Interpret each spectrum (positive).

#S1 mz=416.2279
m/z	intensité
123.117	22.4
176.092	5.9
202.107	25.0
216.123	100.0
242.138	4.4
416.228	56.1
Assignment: C20H34NO8+; most likely C20H33NO8 as [M+H]+. No structure assigned. Estimated probability 0.96. Eluted at 4.0 min.
Chance of each structure for C20H33NO8 [M+H]+: 0.17 COC(=O)CCC(=O)OCCN1C(C)(C)CC(OC(=O)CCC(=O)O)CC1(C)C (in silico) | 0.83 something else
Peak assignments: 416.228 precursor | 242.138 C12H20NO4+ | 216.123 C10H18NO4+ | 202.107 C9H16NO4+ | 176.092 C7H14NO4+ | 123.117 C9H15+

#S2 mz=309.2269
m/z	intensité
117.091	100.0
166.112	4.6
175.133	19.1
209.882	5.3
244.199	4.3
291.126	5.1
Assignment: C15H33O6+; most likely C15H32O6 as [M+H]+. No structure assigned. Likely class: Organooxygen compounds. Estimated probability 0.96. Eluted at 4.4 min.
Chance of each structure for C15H32O6 [M+H]+: 0.19 PPG (5), CC(O)COC(C)COC(C)COC(C)COC(C)CO | 0.10 OCCCOCCCOCCCOCCCOCCCO | 0.08 CC(O)COCC(C)OC(C)COCC(C)OC(C)CO | 0.05 CC(O)COC(C)COCC(C)OCC(C)OCC(C)O | 0.03 CC(O)COCC(C)OCC(C)OCC(C)OCC(C)O (in silico) | 0.55 something else
Peak assignments: 175.133 C9H19O3+ | 117.091 C6H13O2+

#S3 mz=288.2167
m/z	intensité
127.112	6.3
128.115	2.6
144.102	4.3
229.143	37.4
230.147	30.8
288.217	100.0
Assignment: Ion formula C15H30NO4+; adduct and structure open. Likely class: Fatty Acyls. Estimated probability 0.95. Eluted at 4.4 min.
Peak assignments: 288.217 precursor | 229.143 C12H21O4+ (loss of C3H9N) | 144.102 C7H14NO2+ | 127.112 C8H15O+

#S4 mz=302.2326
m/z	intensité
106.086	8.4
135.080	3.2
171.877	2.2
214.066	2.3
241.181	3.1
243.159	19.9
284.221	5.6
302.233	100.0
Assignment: Ion formula probably C16H32NO4+. Estimated probability 0.63. Eluted at 5.1 min.
Peak assignments: 302.233 precursor | 284.221 C16H30NO3+ (loss of H2O) | 243.159 C13H23O4+ (loss of C3H9N) | 241.181 C14H25O3+ (loss of C2H7NO) | 135.080 C9H11O+ | 106.086 C4H12NO2+

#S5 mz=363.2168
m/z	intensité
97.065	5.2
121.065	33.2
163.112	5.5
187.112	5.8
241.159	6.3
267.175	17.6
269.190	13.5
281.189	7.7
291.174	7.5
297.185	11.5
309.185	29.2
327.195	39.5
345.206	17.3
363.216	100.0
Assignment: Neutral formula C21H30O5 ([M+H]+); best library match Hydrocortisone, SMILES CC12CCC(=O)C=C1CCC1C2C(O)CC2(C)C1CCC2(O)C(=O)CO. Class: Lipids and lipid-like molecules / Steroids and steroid derivatives. Eluted at 5.1 min.
Peak assignments: 363.216 precursor | 345.206 C21H29O4+ (loss of H2O) | 327.195 C21H27O3+ (loss of 2 H2O) | 309.185 C21H25O2+ (loss of 3 H2O) | 297.185 C20H25O2+ (loss of CH6O3) | 291.174 C21H23O+ (loss of H8O4) | 281.189 C20H25O+ (loss of CH6O4) | 269.190 C19H25O+ (loss of C2H6O4) | 267.175 C19H23O+ (loss of C2H8O4) | 241.159 C17H21O+ | 187.112 C13H15O+ | 163.112 C11H15O+ | 121.065 C8H9O+ | 97.065 C6H9O+

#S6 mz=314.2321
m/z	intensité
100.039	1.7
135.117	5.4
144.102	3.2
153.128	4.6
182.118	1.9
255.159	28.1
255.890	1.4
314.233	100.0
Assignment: Ion formula C17H32NO4+; adduct and structure open. Likely class: Fatty Acyls. Estimated probability 0.98. Eluted at 5.5 min.
Peak assignments: 314.233 precursor | 255.159 C14H23O4+ (loss of C3H9N) | 182.118 C10H16NO2+ | 153.128 C10H17O+ | 144.102 C7H14NO2+ | 135.117 C10H15+ | 100.039 C4H6NO2+

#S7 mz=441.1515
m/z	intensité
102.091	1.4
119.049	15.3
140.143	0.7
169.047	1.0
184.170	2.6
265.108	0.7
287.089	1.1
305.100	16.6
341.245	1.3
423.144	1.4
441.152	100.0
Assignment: C22H26NaO8+; most likely C22H26O8 as [M+Na]+. No structure assigned. Likely class: Benzene and substituted derivatives. Estimated probability 0.94. Eluted at 5.8 min.
Peak assignments: 441.152 precursor | 305.100 C14H18NaO6+ | 287.089 C14H16NaO5+ | 265.108 C14H17O5+ | 169.047 C6H10NaO4+ | 119.049 C8H7O+

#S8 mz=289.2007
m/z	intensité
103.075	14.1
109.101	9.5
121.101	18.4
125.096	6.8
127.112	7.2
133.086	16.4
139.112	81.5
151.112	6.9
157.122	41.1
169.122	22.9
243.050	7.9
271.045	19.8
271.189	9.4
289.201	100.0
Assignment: Ion formula C15H29O5+; adduct and structure open. Estimated probability 0.98. Eluted at 6.0 min.
Peak assignments: 289.201 precursor | 271.189 C15H27O4+ (loss of H2O) | 169.122 C10H17O2+ | 157.122 C9H17O2+ | 151.112 C10H15O+ | 139.112 C9H15O+ | 133.086 C6H13O3+ | 127.112 C8H15O+ | 125.096 C8H13O+ | 121.101 C9H13+ | 109.101 C8H13+ | 103.075 C5H11O2+

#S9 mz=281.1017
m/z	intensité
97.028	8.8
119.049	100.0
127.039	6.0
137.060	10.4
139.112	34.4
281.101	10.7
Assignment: Ion formula C14H17O6+; adduct and structure open. Estimated probability 0.95. Eluted at 7.2 min.
Peak assignments: 281.101 precursor | 137.060 C8H9O2+ | 127.039 C6H7O3+ | 119.049 C8H7O+ | 97.028 C5H5O2+

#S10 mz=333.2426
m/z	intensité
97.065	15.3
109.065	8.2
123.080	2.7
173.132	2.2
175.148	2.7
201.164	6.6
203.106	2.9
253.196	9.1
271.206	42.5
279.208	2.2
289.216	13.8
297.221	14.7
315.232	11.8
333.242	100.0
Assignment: C21H33O3+; most likely C21H32O3 as [M+H]+. No structure assigned. Likely class: Steroids and steroid derivatives. Estimated probability 0.97. Eluted at 7.9 min.
Chance of each structure for C21H32O3 [M+H]+: 0.36 CC(O)C1(O)CCC2C3CCC4=CC(=O)CCC4(C)C3CCC21C | 0.05 CC(O)C1CCC2C3CCC4=CC(=O)CCC4(C)C3CCC12CO | 0.59 something else
Peak assignments: 333.242 precursor | 315.232 C21H31O2+ (loss of H2O) | 297.221 C21H29O+ (loss of 2 H2O) | 289.216 C19H29O2+ (loss of C2H4O) | 271.206 C19H27O+ (loss of C2H6O2) | 253.196 C19H25+ (loss of C2H8O3) | 203.106 C13H15O2+ | 201.164 C15H21+ | 175.148 C13H19+ | 173.132 C13H17+ | 123.080 C8H11O+ | 109.065 C7H9O+ | 97.065 C6H9O+

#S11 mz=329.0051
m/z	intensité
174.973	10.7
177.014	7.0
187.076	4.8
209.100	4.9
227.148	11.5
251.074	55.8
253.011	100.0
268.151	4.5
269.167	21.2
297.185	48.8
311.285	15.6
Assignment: Not annotated. Eluted at 8.1 min.

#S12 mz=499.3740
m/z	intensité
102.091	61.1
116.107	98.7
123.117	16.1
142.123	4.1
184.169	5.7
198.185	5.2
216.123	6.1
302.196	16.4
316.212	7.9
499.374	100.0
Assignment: C27H51N2O6+; most likely C27H50N2O6 as [M+H]+. No structure assigned. Estimated probability 0.95. Eluted at 8.3 min.
Peak assignments: 499.374 precursor | 316.212 C16H30NO5+ | 302.196 C15H28NO5+ | 216.123 C10H18NO4+ | 198.185 C12H24NO+ | 184.169 C11H22NO+ | 142.123 C8H16NO+ | 123.117 C9H15+ | 116.107 C6H14NO+ | 102.091 C5H12NO+

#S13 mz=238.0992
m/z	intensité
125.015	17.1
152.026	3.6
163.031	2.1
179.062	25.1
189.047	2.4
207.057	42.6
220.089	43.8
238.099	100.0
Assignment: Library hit: Ketamine; C13H16ClNO; [M+H]+; CNC1(c2ccccc2Cl)CCCCC1=O. Class: Benzene and substituted derivatives. Eluted at 8.5 min.
Peak assignments: 238.099 precursor | 220.089 C13H15ClN+ (loss of H2O) | 207.057 C12H12ClO+ (loss of CH5N) | 189.047 C12H10Cl+ (loss of CH7NO) | 179.062 C11H12Cl+ (loss of C2H5NO) | 163.031 C10H8Cl+ (loss of C3H9NO) | 152.026 C8H7ClN+ (loss of C5H10O) | 125.015 C7H6Cl+ chlorobenzyl

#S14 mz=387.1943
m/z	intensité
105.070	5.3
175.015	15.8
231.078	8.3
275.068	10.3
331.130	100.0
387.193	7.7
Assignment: Not annotated. Eluted at 9.0 min.

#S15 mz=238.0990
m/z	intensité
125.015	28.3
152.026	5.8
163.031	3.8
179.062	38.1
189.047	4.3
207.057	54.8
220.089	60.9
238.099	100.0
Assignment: Ketamine, C13H16ClNO, [M+H]+, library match (level 2). SMILES c1cccc(C2(NC)CCCCC2=O)c1Cl. (Benzene and substituted derivatives). Eluted at 9.6 min.
Peak assignments: 238.099 precursor | 220.089 C13H15ClN+ (loss of H2O) | 207.057 C12H12ClO+ (loss of CH5N) | 189.047 C12H10Cl+ (loss of CH7NO) | 179.062 C11H12Cl+ (loss of C2H5NO) | 163.031 C10H8Cl+ (loss of C3H9NO) | 152.026 C8H7ClN+ (loss of C5H10O) | 125.015 C7H6Cl+ chlorobenzyl

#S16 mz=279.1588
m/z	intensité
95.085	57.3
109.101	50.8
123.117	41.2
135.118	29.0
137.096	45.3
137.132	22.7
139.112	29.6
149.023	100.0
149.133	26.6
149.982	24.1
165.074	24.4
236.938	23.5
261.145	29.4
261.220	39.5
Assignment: Ion formula C16H23O4+; adduct and structure open. Likely class: Benzene and substituted derivatives. Estimated probability 0.94. Eluted at 9.6 min.
Peak assignments: 149.133 C11H17+ | 149.023 C8H5O3+ | 139.112 C9H15O+ | 137.132 C10H17+ | 137.096 C9H13O+ | 123.117 C9H15+ | 109.101 C8H13+ | 95.085 C7H11+

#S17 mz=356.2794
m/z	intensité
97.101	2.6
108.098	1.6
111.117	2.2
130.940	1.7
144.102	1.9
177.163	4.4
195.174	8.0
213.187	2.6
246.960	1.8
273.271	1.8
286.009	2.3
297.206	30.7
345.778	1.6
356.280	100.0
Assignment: Ion formula C20H38NO4+; adduct and structure open. Estimated probability 0.93. Eluted at 9.8 min.
Peak assignments: 356.280 precursor | 297.206 C17H29O4+ (loss of C3H9N) | 195.174 C13H23O+ | 177.163 C13H21+ | 144.102 C7H14NO2+ | 111.117 C8H15+ | 97.101 C7H13+

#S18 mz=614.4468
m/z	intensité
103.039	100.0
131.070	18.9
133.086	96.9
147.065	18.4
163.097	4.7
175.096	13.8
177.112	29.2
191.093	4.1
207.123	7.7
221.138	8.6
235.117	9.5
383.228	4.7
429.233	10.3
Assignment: C30H64NO11+; most likely C30H60O11 as [M+NH4]+. No structure assigned. Likely class: Carboxylic acids and derivatives. Estimated probability 0.99. Eluted at 12.1 min.
Chance of each structure for C30H60O11 [M+NH4]+: 0.23 CCCCCCCCCCCCOCCOCCOCCOCCOCCOCCOCCOCCOCC(=O)O | 0.19 CCCCCCCCOCCOCCOCCOCCOCCOCCOCCOCCOCC(=O)OC(C)(C)C | 0.58 something else
Peak assignments: 429.233 C18H37O11+ | 383.228 C17H35O9+ | 235.117 C10H19O6+ | 221.138 C10H21O5+ | 207.123 C9H19O5+ | 177.112 C8H17O4+ | 175.096 C8H15O4+ | 163.097 C7H15O4+ | 147.065 C6H11O4+ | 133.086 C6H13O3+ | 131.070 C6H11O3+ | 103.039 C4H7O3+

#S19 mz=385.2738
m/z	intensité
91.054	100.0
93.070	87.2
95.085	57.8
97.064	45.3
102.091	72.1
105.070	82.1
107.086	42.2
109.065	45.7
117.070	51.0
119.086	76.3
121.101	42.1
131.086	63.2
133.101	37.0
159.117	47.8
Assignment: Ion formula C25H37O3+; adduct and structure open. Estimated probability 1.00. Eluted at 12.5 min.
Peak assignments: 159.117 C12H15+ | 133.101 C10H13+ | 131.086 C10H11+ | 121.101 C9H13+ | 119.086 C9H11+ | 117.070 C9H9+ | 109.065 C7H9O+ | 107.086 C8H11+ | 105.070 C8H9+ | 97.064 C6H9O+ | 95.085 C7H11+ | 93.070 C7H9+ | 91.054 C7H7+

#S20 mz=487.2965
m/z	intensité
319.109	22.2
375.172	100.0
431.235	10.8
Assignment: C29H44O4P+; most likely C29H43O4P as [M+H]+. No structure assigned. Likely class: Organic phosphoric acids and derivatives. Estimated probability 0.94. Eluted at 15.1 min.
Chance of each structure for C29H43O4P [M+H]+: 0.33 CC(C)(C)c1cc2c(c(C(C)(C)C)c1)OP(=O)(O)Oc1c(cc(C(C)(C)C)cc1C(C)(C)C)C2 | 0.04 CC(C)(C)c1ccc2c(C(C)(C)C)c1Cc1c(C(C)(C)C)ccc(c1C(C)(C)C)OP(=O)(O)O2 | 0.04 COP1(=O)Oc2c(cc(C(C)(C)C)cc2C(C)(C)C)-c2cc(C(C)(C)C)cc(C(C)(C)C)c2O1 | 0.04 CC(C)(C)c1cc2c(c(C(C)(C)C)c1)Cc1c(cc(C(C)(C)C)cc1C(C)(C)C)OP(=O)(O)O2 | 0.55 something else
Peak assignments: 431.235 C25H36O4P+ (loss of C4H8) | 375.172 C21H28O4P+ | 319.109 C17H20O4P+

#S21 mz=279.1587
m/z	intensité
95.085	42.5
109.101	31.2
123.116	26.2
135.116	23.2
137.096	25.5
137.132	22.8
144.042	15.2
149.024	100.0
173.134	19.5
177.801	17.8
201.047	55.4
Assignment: C16H23O4+; most likely C16H22O4 as [M+H]+. No structure assigned. Likely class: Benzene and substituted derivatives. Estimated probability 0.95. Eluted at 17.7 min.
Chance of each structure for C16H22O4 [M+H]+: 0.30 Dibutyl phthalate, CCCCOC(=O)c1ccccc1C(=O)OCCCC | 0.05 Diisobutyl phthalate, CC(C)COC(=O)c1ccccc1C(=O)OCC(C)C | 0.65 something else
Peak assignments: 149.024 C8H5O3+ | 137.132 C10H17+ | 137.096 C9H13O+ | 135.116 C10H15+ | 123.116 C9H15+ | 109.101 C8H13+ | 95.085 C7H11+

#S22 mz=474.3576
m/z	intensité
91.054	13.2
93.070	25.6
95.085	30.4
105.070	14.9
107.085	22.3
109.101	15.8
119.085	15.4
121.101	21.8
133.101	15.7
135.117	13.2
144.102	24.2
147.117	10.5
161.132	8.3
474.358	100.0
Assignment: Ion formula C29H48NO4+; adduct and structure open. Estimated probability 0.96. Eluted at 17.8 min.
Peak assignments: 474.358 precursor | 161.132 C12H17+ | 147.117 C11H15+ | 144.102 C7H14NO2+ | 135.117 C10H15+ | 133.101 C10H13+ | 121.101 C9H13+ | 119.085 C9H11+ | 109.101 C8H13+ | 107.085 C8H11+ | 105.070 C8H9+ | 95.085 C7H11+ | 93.070 C7H9+ | 91.054 C7H7+

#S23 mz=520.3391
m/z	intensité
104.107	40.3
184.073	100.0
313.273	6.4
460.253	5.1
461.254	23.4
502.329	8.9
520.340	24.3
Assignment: Level 3: LPC 18:2 | C26H50NO7P | [M+H]+. Eluted at 18.8 min.
Peak assignments: 520.340 precursor | 502.329 C26H49NO6P+ (loss of H2O) | 313.273 C19H37O3+ | 184.073 C5H15NO4P+ | 104.107 C5H14NO+

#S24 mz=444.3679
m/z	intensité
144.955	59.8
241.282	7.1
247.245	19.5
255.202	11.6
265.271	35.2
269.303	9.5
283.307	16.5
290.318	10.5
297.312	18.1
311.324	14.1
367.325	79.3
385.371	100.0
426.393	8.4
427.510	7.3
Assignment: No annotation. Eluted at 19.3 min.

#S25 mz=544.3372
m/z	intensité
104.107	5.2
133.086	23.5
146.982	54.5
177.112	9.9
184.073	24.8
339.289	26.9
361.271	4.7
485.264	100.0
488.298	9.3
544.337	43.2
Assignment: C26H52NNaO7P+; most likely C26H52NO7P as [M+Na]+. No structure assigned. Likely class: Glycerophospholipids. Estimated probability 0.95. Eluted at 19.3 min.
Peak assignments: 544.337 precursor | 485.264 C23H43NaO7P+ (loss of C3H9N) | 361.271 C21H38NaO3+ | 339.289 C21H39O3+ | 146.982 C2H5NaO4P+ | 104.107 C5H14NO+

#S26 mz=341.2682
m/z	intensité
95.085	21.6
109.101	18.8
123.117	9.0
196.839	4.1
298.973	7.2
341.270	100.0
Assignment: Ion formula C20H37O4+; adduct and structure open. Estimated probability 0.95. Eluted at 19.6 min.
Peak assignments: 341.270 precursor | 123.117 C9H15+ | 109.101 C8H13+ | 95.085 C7H11+

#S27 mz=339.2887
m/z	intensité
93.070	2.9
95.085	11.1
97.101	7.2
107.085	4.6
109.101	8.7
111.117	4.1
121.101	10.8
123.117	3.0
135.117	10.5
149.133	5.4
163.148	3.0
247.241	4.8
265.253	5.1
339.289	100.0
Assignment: Ion formula C21H39O3+; adduct and structure open. Estimated probability 1.00. Eluted at 19.7 min.
Peak assignments: 339.289 precursor | 265.253 C18H33O+ (loss of C3H6O2) | 247.241 C18H31+ (loss of C3H8O3) | 163.148 C12H19+ | 149.133 C11H17+ | 135.117 C10H15+ | 123.117 C9H15+ | 121.101 C9H13+ | 111.117 C8H15+ | 109.101 C8H13+ | 107.085 C8H11+ | 97.101 C7H13+ | 95.085 C7H11+ | 93.070 C7H9+

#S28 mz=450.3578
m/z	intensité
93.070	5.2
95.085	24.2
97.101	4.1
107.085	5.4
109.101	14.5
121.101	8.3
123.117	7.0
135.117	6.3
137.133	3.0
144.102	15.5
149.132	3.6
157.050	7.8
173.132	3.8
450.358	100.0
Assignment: Ion formula C27H48NO4+; adduct and structure open. Estimated probability 1.00. Eluted at 19.9 min.
Peak assignments: 450.358 precursor | 173.132 C13H17+ | 157.050 C7H9O4+ | 149.132 C11H17+ | 144.102 C7H14NO2+ | 137.133 C10H17+ | 135.117 C10H15+ | 123.117 C9H15+ | 121.101 C9H13+ | 109.101 C8H13+ | 107.085 C8H11+ | 97.101 C7H13+ | 95.085 C7H11+ | 93.070 C7H9+

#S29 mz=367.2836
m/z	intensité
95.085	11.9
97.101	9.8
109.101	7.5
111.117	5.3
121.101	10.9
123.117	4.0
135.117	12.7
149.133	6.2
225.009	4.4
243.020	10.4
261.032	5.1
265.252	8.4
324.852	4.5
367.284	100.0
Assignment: Ion formula C22H39O4+; adduct and structure open. Estimated probability 0.91. Eluted at 20.5 min.
Peak assignments: 367.284 precursor | 265.252 C18H33O+ | 149.133 C11H17+ | 135.117 C10H15+ | 123.117 C9H15+ | 121.101 C9H13+ | 111.117 C8H15+ | 109.101 C8H13+ | 97.101 C7H13+ | 95.085 C7H11+

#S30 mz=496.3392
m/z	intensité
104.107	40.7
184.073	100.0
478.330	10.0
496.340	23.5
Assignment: Lipid: LPC 16:0 (C24H50NO7P, [M+H]+). Eluted at 21.0 min.
Peak assignments: 496.340 precursor | 478.330 C24H49NO6P+ (loss of H2O) | 184.073 C5H15NO4P+ | 104.107 C5H14NO+

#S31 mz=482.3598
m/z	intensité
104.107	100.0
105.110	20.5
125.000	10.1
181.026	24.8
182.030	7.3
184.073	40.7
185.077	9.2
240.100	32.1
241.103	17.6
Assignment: LPC O-16:0, C24H52NO6P, [M+H]+ (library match). (ether lysophosphatidylcholine). Eluted at 21.4 min.
Peak assignments: 240.100 C8H19NO5P+ | 184.073 C5H15NO4P+ | 181.026 C5H10O5P+ | 125.000 C2H6O4P+ | 104.107 C5H14NO+

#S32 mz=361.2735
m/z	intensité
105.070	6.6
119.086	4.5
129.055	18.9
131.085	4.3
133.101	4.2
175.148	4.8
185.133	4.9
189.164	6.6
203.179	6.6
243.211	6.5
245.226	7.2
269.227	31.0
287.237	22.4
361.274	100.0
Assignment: Ion formula C23H37O3+; adduct and structure open. Estimated probability 1.00. Eluted at 21.5 min.
Peak assignments: 361.274 precursor | 287.237 C20H31O+ (loss of C3H6O2) | 269.227 C20H29+ (loss of C3H8O3) | 245.226 C18H29+ | 243.211 C18H27+ | 203.179 C15H23+ | 189.164 C14H21+ | 185.133 C14H17+ | 175.148 C13H19+ | 133.101 C10H13+ | 131.085 C10H11+ | 129.055 C6H9O3+ | 119.086 C9H11+ | 105.070 C8H9+

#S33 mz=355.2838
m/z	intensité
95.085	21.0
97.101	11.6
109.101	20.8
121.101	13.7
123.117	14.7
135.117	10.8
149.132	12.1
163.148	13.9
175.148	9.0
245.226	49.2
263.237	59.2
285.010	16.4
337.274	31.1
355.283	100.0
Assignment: Lipid MG 18:2 (C21H38O4, [M+H]+), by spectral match. (monoacylglycerol). Eluted at 21.6 min.
Peak assignments: 355.283 precursor | 337.274 C21H37O3+ (loss of H2O) | 263.237 C18H31O+ (loss of C3H8O3) | 245.226 C18H29+ | 175.148 C13H19+ | 163.148 C12H19+ | 149.132 C11H17+ | 135.117 C10H15+ | 123.117 C9H15+ | 121.101 C9H13+ | 109.101 C8H13+ | 97.101 C7H13+ | 95.085 C7H11+

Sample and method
Organism: Papio anubis
Instrument: LTQ Orbitrap Velos (Thermo Scientific)
Material: fetal cardiac tissue
Dataset: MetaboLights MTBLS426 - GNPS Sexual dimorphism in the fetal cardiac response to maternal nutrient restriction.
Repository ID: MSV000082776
